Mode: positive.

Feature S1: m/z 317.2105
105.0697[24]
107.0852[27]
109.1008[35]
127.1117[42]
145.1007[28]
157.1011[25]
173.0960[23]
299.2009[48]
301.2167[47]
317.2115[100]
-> The ion is C20H29O3+. (p = 1.00). Observed at 6.8 min.
Peak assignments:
- 105.0697 = C8H9+
- 107.0852 = C8H11+
- 109.1008 = C8H13+
- 173.0960 = C12H13O+ (C8H16O2 lost)
- 299.2009 = C20H27O2+ (H2O lost)
- 317.2115 = precursor

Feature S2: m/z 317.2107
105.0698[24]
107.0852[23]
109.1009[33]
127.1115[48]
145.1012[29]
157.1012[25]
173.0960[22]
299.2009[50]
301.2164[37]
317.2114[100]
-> The ion is C20H29O3+. (p = 1.00). Observed at 6.8 min.
Peak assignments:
- 105.0698 = C8H9+
- 107.0852 = C8H11+
- 109.1009 = C8H13+
- 173.0960 = C12H13O+ (C8H16O2 lost)
- 299.2009 = C20H27O2+ (H2O lost)
- 317.2114 = precursor

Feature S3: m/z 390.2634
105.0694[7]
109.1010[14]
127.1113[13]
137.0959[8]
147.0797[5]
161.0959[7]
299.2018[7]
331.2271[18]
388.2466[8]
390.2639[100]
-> The ion is C23H36NO4+. (p = 0.99). Observed at 6.8 min.
Peak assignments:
- 105.0694 = C8H9+
- 109.1010 = C8H13+
- 137.0959 = C9H13O+
- 147.0797 = C10H11O+
- 161.0959 = C11H13O+
- 331.2271 = C21H31O3+ (C2H5NO lost)
- 390.2639 = precursor

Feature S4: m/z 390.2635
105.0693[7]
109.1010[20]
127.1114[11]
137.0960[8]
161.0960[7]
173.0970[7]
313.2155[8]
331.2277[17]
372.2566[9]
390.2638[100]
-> The ion is C23H36NO4+. (p = 0.99). Observed at 6.8 min.
Peak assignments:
- 105.0693 = C8H9+
- 109.1010 = C8H13+
- 137.0960 = C9H13O+
- 161.0960 = C11H13O+
- 313.2155 = C21H29O2+ (C2H7NO2 lost)
- 390.2638 = precursor

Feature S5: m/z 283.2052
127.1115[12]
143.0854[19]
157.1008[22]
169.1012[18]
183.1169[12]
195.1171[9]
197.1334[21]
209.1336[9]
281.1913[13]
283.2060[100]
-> The ion is C20H27O+. (p = 0.99). Observed at 6.8 min.
Peak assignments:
- 195.1171 = C15H15+ (C5H12O lost)
- 283.2060 = precursor

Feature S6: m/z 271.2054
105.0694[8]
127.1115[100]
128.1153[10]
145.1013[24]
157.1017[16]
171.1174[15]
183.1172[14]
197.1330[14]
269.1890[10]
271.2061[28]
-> The ion is C19H27O+. (p = 0.98). Observed at 6.9 min.
Peak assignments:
- 105.0694 = C8H9+ (C11H18O lost)
- 271.2061 = precursor

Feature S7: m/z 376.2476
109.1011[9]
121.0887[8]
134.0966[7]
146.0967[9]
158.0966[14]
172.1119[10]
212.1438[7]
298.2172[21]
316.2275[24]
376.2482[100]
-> The ion is C22H34NO4+. (p = 1.00). Observed at 6.9 min.
Peak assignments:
- 109.1011 = C8H13+
- 134.0966 = C9H12N+
- 146.0967 = C10H12N+
- 158.0966 = C11H12N+
- 172.1119 = C12H14N+
- 212.1438 = C15H18N+ (C7H16O4 lost)
- 298.2172 = C20H28NO+ (C2H6O3 lost)
- 316.2275 = C20H30NO2+ (C2H4O2 lost)
- 376.2482 = precursor

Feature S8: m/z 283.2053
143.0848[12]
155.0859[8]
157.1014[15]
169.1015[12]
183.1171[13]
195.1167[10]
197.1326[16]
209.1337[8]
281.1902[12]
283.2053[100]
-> The ion is C20H27O+. (p = 0.99). Observed at 6.9 min.
Peak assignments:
- 155.0859 = C12H11+ (C8H16O lost)
- 195.1167 = C15H15+ (C5H12O lost)
- 283.2053 = precursor

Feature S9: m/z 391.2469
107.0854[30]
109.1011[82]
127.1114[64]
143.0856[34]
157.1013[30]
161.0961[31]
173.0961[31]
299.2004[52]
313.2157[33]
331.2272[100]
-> The ion is C23H35O5+. (p = 0.99). Observed at 6.9 min.
Peak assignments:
- 107.0854 = C8H11+
- 109.1011 = C8H13+
- 161.0961 = C11H13O+
- 173.0961 = C12H13O+
- 299.2004 = C20H27O2+ (C3H8O3 lost)
- 313.2157 = C21H29O2+ (C2H6O3 lost)
- 331.2272 = C21H31O3+ (C2H4O2 lost)

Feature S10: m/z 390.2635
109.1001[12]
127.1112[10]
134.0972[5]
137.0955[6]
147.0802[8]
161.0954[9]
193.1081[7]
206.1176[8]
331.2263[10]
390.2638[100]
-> The ion is C23H36NO4+. (p = 0.99). Observed at 7.0 min.
Peak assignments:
- 109.1001 = C8H13+
- 137.0955 = C9H13O+
- 147.0802 = C10H11O+
- 161.0954 = C11H13O+
- 206.1176 = C12H16NO2+ (C11H20O2 lost)
- 331.2263 = C21H31O3+ (C2H5NO lost)
- 390.2638 = precursor

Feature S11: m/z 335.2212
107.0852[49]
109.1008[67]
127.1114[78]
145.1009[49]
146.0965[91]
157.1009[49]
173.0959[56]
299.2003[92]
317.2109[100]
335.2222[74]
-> The ion is C20H31O4+. (p = 0.99). Observed at 7.0 min.
Peak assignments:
- 107.0852 = C8H11+
- 109.1008 = C8H13+
- 173.0959 = C12H13O+ (C8H18O3 lost)
- 299.2003 = C20H27O2+ (2 H2O lost)
- 317.2109 = C20H29O3+ (H2O lost)
- 335.2222 = precursor

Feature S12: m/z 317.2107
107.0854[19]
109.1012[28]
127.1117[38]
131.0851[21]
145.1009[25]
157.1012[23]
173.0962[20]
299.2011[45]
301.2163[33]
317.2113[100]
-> The ion is C20H29O3+. (p = 1.00). Observed at 7.0 min.
Peak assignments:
- 107.0854 = C8H11+
- 109.1012 = C8H13+
- 173.0962 = C12H13O+ (C8H16O2 lost)
- 299.2011 = C20H27O2+ (H2O lost)
- 317.2113 = precursor

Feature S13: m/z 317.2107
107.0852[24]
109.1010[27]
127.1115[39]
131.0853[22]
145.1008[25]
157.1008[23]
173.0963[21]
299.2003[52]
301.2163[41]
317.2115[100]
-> The ion is C20H29O3+. (p = 1.00). Observed at 7.0 min.
Peak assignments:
- 107.0852 = C8H11+
- 109.1010 = C8H13+
- 173.0963 = C12H13O+ (C8H16O2 lost)
- 299.2003 = C20H27O2+ (H2O lost)
- 317.2115 = precursor

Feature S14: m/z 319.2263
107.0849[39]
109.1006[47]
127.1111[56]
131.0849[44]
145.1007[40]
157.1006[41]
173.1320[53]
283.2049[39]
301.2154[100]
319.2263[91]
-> The ion is C20H31O3+. (p = 0.99). Observed at 7.1 min.
Peak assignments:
- 107.0849 = C8H11+
- 109.1006 = C8H13+
- 283.2049 = C20H27O+ (2 H2O lost)
- 301.2154 = C20H29O2+ (H2O lost)
- 319.2263 = precursor

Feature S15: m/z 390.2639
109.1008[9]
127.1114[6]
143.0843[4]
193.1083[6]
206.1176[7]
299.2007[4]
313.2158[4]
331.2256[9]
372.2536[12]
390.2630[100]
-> The ion is C23H36NO4+. (p = 0.99). Observed at 7.1 min.
Peak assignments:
- 109.1008 = C8H13+
- 193.1083 = C11H15NO2+•
- 206.1176 = C12H16NO2+ (C11H20O2 lost)
- 299.2007 = C20H27O2+ (C3H9NO2 lost)
- 313.2158 = C21H29O2+ (C2H7NO2 lost)
- 331.2256 = C21H31O3+ (C2H5NO lost)
- 372.2536 = C23H34NO3+ (H2O lost)
- 390.2630 = precursor

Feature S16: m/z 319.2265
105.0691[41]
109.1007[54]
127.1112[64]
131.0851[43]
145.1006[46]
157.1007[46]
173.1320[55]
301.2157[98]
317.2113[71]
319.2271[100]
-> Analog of pregnenolone (CC(=O)C1CCC2C3CC=C4CC(O)CCC4(C)C3CCC12C); mass difference +1.9793, +O -CH2. 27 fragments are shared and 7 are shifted. So [M+H]+ of C20H30O3. The scaffold is a hypothesis. Observed at 7.1 min.
Peak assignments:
- 105.0691 = C8H9+
- 109.1007 = C8H13+
- 301.2157 = C20H29O2+ (H2O lost)
- 319.2271 = precursor

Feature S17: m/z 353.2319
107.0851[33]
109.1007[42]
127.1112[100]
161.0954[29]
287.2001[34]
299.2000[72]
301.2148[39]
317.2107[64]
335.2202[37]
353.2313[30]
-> The ion is C20H33O5+. (p = 1.00). Observed at 7.1 min.
Peak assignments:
- 107.0851 = C8H11+
- 109.1007 = C8H13+
- 161.0954 = C11H13O+ (C9H20O4 lost)
- 287.2001 = C19H27O2+ (CH6O3 lost)
- 299.2000 = C20H27O2+ (3 H2O lost)
- 317.2107 = C20H29O3+ (2 H2O lost)
- 335.2202 = C20H31O4+ (H2O lost)
- 353.2313 = precursor

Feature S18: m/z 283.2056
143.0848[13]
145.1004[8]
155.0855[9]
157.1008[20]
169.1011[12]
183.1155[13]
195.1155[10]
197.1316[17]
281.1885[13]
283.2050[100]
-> The ion is C20H27O+. (p = 0.99). Observed at 7.1 min.
Peak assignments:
- 155.0855 = C12H11+ (C8H16O lost)
- 195.1155 = C15H15+ (C5H12O lost)
- 283.2050 = precursor

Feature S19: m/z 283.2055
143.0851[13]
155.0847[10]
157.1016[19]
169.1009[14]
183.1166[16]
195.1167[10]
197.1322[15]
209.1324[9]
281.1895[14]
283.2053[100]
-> The ion is C20H27O+. (p = 0.99). Observed at 7.1 min.
Peak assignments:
- 155.0847 = C12H11+ (C8H16O lost)
- 195.1167 = C15H15+ (C5H12O lost)
- 209.1324 = C16H17+ (C4H10O lost)
- 283.2053 = precursor

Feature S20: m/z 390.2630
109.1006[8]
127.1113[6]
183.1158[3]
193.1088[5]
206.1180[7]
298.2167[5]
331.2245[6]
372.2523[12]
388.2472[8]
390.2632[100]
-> C23H36NO4+; most likely C23H35NO4 as [M+H]+. No structure assigned. (p = 0.86). Observed at 7.1 min.
Peak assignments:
- 109.1006 = C8H13+
- 193.1088 = C11H15NO2+•
- 206.1180 = C12H16NO2+ (C11H20O2 lost)
- 298.2167 = C20H28NO+ (C3H8O3 lost)
- 331.2245 = C21H31O3+ (C2H5NO lost)
- 372.2523 = C23H34NO3+ (H2O lost)
- 390.2632 = precursor

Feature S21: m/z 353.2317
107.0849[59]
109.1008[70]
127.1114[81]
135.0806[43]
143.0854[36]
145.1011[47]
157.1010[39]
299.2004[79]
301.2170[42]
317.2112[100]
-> The ion is C20H33O5+. (p = 1.00). Observed at 7.2 min.
Peak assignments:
- 107.0849 = C8H11+
- 109.1008 = C8H13+
- 135.0806 = C9H11O+
- 299.2004 = C20H27O2+ (3 H2O lost)
- 317.2112 = C20H29O3+ (2 H2O lost)

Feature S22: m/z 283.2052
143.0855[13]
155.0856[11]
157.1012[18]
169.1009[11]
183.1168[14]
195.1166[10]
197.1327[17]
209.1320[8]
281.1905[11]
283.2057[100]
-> The ion is C20H27O+. (p = 0.99). Observed at 7.2 min.
Peak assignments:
- 155.0856 = C12H11+ (C8H16O lost)
- 195.1166 = C15H15+ (C5H12O lost)
- 209.1320 = C16H17+ (C4H10O lost)
- 283.2057 = precursor

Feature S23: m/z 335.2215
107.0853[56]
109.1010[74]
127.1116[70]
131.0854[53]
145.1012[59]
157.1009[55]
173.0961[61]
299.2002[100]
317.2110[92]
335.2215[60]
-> The ion is C20H31O4+. (p = 1.00). Observed at 7.2 min.
Peak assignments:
- 107.0853 = C8H11+
- 109.1010 = C8H13+
- 173.0961 = C12H13O+ (C8H18O3 lost)
- 299.2002 = C20H27O2+ (2 H2O lost)
- 317.2110 = C20H29O3+ (H2O lost)
- 335.2215 = precursor

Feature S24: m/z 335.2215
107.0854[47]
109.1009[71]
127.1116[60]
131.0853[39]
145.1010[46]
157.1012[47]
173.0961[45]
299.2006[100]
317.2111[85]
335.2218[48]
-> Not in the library, but it fragments like Verrucarol (CC1=CC2OC3CC(O)C(C)(C2(CO)CC1)C31CO1) offset by +68.0626 = +C5H8. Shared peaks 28, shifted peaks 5. Ion C20H31O4+, neutral C20H30O4. The link is tentative. Observed at 7.2 min.
Peak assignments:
- 107.0854 = C8H11+
- 109.1009 = C8H13+
- 173.0961 = C12H13O+ (C8H18O3 lost)
- 299.2006 = C20H27O2+ (2 H2O lost)
- 317.2111 = C20H29O3+ (H2O lost)
- 335.2218 = precursor

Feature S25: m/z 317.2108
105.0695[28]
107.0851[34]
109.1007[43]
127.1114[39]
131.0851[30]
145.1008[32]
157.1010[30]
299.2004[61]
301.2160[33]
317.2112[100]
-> The ion is C20H29O3+. (p = 1.00). Observed at 7.3 min.
Peak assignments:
- 105.0695 = C8H9+
- 107.0851 = C8H11+
- 109.1007 = C8H13+
- 299.2004 = C20H27O2+ (H2O lost)
- 317.2112 = precursor

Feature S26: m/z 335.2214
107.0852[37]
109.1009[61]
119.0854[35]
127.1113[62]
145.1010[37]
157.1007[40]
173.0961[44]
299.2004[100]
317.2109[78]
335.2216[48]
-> The ion is C20H31O4+. (p = 1.00). Observed at 7.3 min.
Peak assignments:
- 107.0852 = C8H11+
- 109.1009 = C8H13+
- 119.0854 = C9H11+
- 173.0961 = C12H13O+ (C8H18O3 lost)
- 299.2004 = C20H27O2+ (2 H2O lost)
- 317.2109 = C20H29O3+ (H2O lost)
- 335.2216 = precursor

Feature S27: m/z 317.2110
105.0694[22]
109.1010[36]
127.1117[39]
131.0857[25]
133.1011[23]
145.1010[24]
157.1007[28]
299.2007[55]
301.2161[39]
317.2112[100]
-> The ion is C20H29O3+. (p = 1.00). Observed at 7.3 min.
Peak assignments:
- 105.0694 = C8H9+
- 109.1010 = C8H13+
- 299.2007 = C20H27O2+ (H2O lost)
- 317.2112 = precursor

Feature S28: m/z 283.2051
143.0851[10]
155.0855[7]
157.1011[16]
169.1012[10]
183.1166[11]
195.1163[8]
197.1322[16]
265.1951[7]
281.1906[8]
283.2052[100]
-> The ion is C20H27O+. (p = 0.99). Observed at 7.4 min.
Peak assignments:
- 155.0855 = C12H11+ (C8H16O lost)
- 195.1163 = C15H15+ (C5H12O lost)
- 265.1951 = C20H25+ (H2O lost)
- 283.2052 = precursor

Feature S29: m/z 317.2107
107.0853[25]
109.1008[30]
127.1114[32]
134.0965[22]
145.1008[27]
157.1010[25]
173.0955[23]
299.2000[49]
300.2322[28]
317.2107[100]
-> The ion is C20H29O3+. (p = 0.99). Observed at 7.4 min.
Peak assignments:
- 107.0853 = C8H11+
- 109.1008 = C8H13+
- 173.0955 = C12H13O+ (C8H16O2 lost)
- 299.2000 = C20H27O2+ (H2O lost)
- 317.2107 = precursor

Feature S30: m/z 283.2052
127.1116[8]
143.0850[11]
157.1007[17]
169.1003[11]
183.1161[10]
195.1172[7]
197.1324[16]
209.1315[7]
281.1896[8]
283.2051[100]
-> The ion is C20H27O+. (p = 0.99). Observed at 7.4 min.
Peak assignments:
- 195.1172 = C15H15+ (C5H12O lost)
- 209.1315 = C16H17+ (C4H10O lost)
- 283.2051 = precursor

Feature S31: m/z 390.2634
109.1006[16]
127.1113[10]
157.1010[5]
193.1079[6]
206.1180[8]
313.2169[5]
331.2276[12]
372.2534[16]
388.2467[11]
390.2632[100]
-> C23H36NO4+; most likely C23H35NO4 as [M+H]+. No structure assigned. (p = 0.87). Observed at 7.4 min.
Peak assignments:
- 109.1006 = C8H13+
- 206.1180 = C12H16NO2+ (C11H20O2 lost)
- 313.2169 = C21H29O2+ (C2H7NO2 lost)
- 372.2534 = C23H34NO3+ (H2O lost)
- 390.2632 = precursor

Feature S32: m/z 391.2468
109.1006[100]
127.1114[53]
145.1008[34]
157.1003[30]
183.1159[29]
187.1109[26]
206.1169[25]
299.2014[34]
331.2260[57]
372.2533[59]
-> The ion is C23H35O5+. (p = 0.99). Observed at 7.4 min.
Peak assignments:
- 109.1006 = C8H13+
- 187.1109 = C13H15O+
- 331.2260 = C21H31O3+ (C2H4O2 lost)

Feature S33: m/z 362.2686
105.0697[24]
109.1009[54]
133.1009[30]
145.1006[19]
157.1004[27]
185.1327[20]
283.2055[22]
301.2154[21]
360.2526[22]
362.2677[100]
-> The ion is C22H36NO3+. (p = 1.00). Observed at 7.4 min.
Peak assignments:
- 105.0697 = C8H9+
- 109.1009 = C8H13+
- 283.2055 = C20H27O+ (C2H9NO2 lost)
- 301.2154 = C20H29O2+ (C2H7NO lost)
- 362.2677 = precursor

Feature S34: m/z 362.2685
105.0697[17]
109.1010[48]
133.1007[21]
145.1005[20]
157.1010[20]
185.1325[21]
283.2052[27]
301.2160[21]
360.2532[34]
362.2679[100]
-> The ion is C22H36NO3+. (p = 1.00). Observed at 7.5 min.
Peak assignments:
- 105.0697 = C8H9+
- 109.1010 = C8H13+
- 283.2052 = C20H27O+ (C2H9NO2 lost)
- 301.2160 = C20H29O2+ (C2H7NO lost)
- 362.2679 = precursor

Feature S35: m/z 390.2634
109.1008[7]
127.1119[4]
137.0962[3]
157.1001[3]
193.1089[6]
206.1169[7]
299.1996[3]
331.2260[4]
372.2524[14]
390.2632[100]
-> The ion is C23H36NO4+. (p = 0.99). Observed at 7.5 min.
Peak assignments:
- 109.1008 = C8H13+
- 137.0962 = C9H13O+
- 193.1089 = C11H15NO2+•
- 206.1169 = C12H16NO2+ (C11H20O2 lost)
- 299.1996 = C20H27O2+ (C3H9NO2 lost)
- 331.2260 = C21H31O3+ (C2H5NO lost)
- 372.2524 = C23H34NO3+ (H2O lost)
- 390.2632 = precursor

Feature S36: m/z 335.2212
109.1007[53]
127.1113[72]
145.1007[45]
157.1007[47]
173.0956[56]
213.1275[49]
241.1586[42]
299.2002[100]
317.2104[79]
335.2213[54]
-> The ion is C20H31O4+. (p = 0.99). Observed at 7.5 min.
Peak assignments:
- 109.1007 = C8H13+
- 173.0956 = C12H13O+ (C8H18O3 lost)
- 241.1586 = C17H21O+ (C3H10O3 lost)
- 299.2002 = C20H27O2+ (2 H2O lost)
- 317.2104 = C20H29O3+ (H2O lost)
- 335.2213 = precursor

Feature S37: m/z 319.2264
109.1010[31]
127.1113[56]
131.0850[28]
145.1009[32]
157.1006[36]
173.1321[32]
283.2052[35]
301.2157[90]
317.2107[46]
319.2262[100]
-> The ion is C20H31O3+. (p = 0.99). Observed at 7.5 min.
Peak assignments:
- 109.1010 = C8H13+
- 283.2052 = C20H27O+ (2 H2O lost)
- 301.2157 = C20H29O2+ (H2O lost)
- 319.2262 = precursor

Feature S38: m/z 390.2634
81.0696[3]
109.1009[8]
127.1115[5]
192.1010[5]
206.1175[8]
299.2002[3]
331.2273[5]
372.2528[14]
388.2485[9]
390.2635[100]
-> C23H36NO4+; most likely C23H35NO4 as [M+H]+. No structure assigned. (p = 0.86). Observed at 7.5 min.
Peak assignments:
- 81.0696 = C6H9+
- 109.1009 = C8H13+
- 192.1010 = C11H14NO2+ (C12H22O2 lost)
- 206.1175 = C12H16NO2+ (C11H20O2 lost)
- 299.2002 = C20H27O2+ (C3H9NO2 lost)
- 331.2273 = C21H31O3+ (C2H5NO lost)
- 372.2528 = C23H34NO3+ (H2O lost)
- 390.2635 = precursor

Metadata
Species: Dictyota pinnatifida
Instrument: impact II
Preparation in this study: Organic extracts (MeOH; BuOH and EtOAc fractions of Dichothrix) analyzed by LC-MS/MS on a Bruker impact II.
Project: Sea Urchin Feeding studies
